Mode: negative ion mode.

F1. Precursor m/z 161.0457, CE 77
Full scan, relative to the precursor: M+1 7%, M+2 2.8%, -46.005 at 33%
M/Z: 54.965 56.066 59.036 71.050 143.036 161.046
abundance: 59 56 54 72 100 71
assignment: - - - [C4H7O- (C2H2O4 lost)] [C6H7O4- (H2O lost)] [C6H9O5- precursor]
ID: Composition C6H9O5-; not identified further. Confidence 1.00. tR 12.1 min.

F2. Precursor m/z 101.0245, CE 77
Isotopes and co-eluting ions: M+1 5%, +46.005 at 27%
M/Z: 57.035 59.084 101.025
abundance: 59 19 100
assignment: [C3H5O- (CO2 lost)] - [C4H5O3- precursor]
ID: C4H5O3-; most likely C4H6O3 as [M-H]-. No structure assigned. Confidence 0.95. tR 12.1 min.
Chance of each structure for C4H6O3 [M-H]-: Acetoacetic acid, CC(=O)CC(=O)O: 15%; Succinic acid semialdehyde, O=CCCC(=O)O: 7%; 3-hydroxy-2-methylprop-2-enoic acid, CC(=CO)C(=O)O: 6%; 2-hydroxy-2-butenoic acid, CC=C(O)C(=O)O: 4%; not listed: 68%

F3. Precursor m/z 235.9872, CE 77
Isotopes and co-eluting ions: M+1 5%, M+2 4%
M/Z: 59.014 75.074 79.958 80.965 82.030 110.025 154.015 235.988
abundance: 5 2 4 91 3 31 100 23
assignment: [C2H3O2- (C4H3NO5S lost)] - - [HO3S- (C6H5NO4 lost)] - [C5H4NO2- (CH2O5S lost)] [C6H4NO4- (H2O3S lost)] [C6H6NO7S- precursor]
ID: Composition C6H6NO7S-; not identified further. Class: Carboxylic acids and derivatives. Confidence 1.00. tR 12.1 min.

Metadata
Source: Escherichia coli
Acquired on: Thermo Orbitrap Exploris 240
Material: bacterial cell pellet
Time: 0 h
Treatment: untreated growth control
Strain: clinical isolate
Data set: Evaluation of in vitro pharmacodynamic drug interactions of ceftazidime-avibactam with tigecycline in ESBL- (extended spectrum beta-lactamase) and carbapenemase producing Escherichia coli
